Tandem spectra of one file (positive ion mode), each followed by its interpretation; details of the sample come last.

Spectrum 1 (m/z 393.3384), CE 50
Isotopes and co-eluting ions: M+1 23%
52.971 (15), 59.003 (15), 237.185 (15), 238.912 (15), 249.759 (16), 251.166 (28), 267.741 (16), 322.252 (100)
Not annotated. Retention 6.0 min.

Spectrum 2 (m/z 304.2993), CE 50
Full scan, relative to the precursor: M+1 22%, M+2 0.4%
58.065 (45, C3H8N+), 91.054 (100, C7H7+), 212.237 (26, C14H30N+ (loss of C7H8)), 304.299 (57, C21H38N+ precursor)
[M]+ of C21H38N: Benzododecinium, CCCCCCCCCCCC[N+](C)(C)Cc1ccccc1, or an isomer much like it. Likely class: Benzene and substituted derivatives. (p = 0.97). Retention 6.0 min.
Ranked candidates for C21H38N [M]+: Benzododecinium, CCCCCCCCCCCC[N+](C)(C)Cc1ccccc1, p=0.97 | something else, p=0.03

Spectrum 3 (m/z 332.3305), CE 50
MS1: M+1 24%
58.065 (39, C3H8N+), 91.054 (100, C7H7+), 240.268 (28, C16H34N+ (loss of C7H8)), 332.331 (83, C23H42N+ precursor)
Composition C23H42N+; not identified further. Likely class: Benzene and substituted derivatives. (p = 1.00). Retention 6.0 min.

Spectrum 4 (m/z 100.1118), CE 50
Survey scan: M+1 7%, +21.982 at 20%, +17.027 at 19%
42.034 (13, C2H4N+ (loss of C4H10)), 55.054 (23, C4H7+ (loss of C2H7N)), 83.086 (15, C6H11+ (loss of NH3)), 100.112 (100, C6H14N+ precursor)
Composition C6H14N+; not identified further. (p = 0.99). Retention 6.0 min.
Ranked candidates for C6H13N [M+H]+: 1,2-dimethylcyclobutan-1-amine, CC1CCC1(C)N, p=0.18 | 2,3-dimethylcyclobutan-1-amine, CC1CC(N)C1C, p=0.11 | Cyclohexylamine, NC1CCCCC1, p=0.11 | 4-Methylpiperidine, CC1CCNCC1, p=0.03 | something else, p=0.57

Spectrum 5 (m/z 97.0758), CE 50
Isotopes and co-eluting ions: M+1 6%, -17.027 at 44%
70.065 (11, C4H8N+ (loss of HCN)), 84.881 (7), 97.076 (100, C5H9N2+ precursor)
Composition C5H9N2+; not identified further. (p = 0.97). Retention 6.0 min.

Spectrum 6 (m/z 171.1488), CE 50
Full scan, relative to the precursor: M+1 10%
46.065 (90, C2H8N+), 72.044 (100, C3H6NO+ (loss of C6H13N)), 89.071 (72, C3H9N2O+ (loss of C6H10)), 116.924 (20)
Composition C9H19N2O+; not identified further. Likely class: Organic carbonic acids and derivatives. (p = 0.99). Retention 5.9 min.

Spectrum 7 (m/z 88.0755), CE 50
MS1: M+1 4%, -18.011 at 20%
43.018 (18, C2H3O+ (loss of C2H7N)), 48.928 (9), 70.065 (44, C4H8N+ (loss of H2O)), 88.076 (100, C4H10NO+ precursor)
Composition C4H10NO+; not identified further. Possibly formed in the source. (p = 0.99). Retention 6.0 min.

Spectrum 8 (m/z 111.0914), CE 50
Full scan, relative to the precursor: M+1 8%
58.931 (1), 70.065 (15, C4H8N+ (loss of C2H3N)), 106.987 (1), 108.900 (1), 111.092 (100, C6H11N2+ precursor)
Composition C6H11N2+; not identified further. (p = 0.99). Retention 6.0 min.

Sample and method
Instrument: Thermo Orbitrap Exploris 240
This injection: run type: blank
Project: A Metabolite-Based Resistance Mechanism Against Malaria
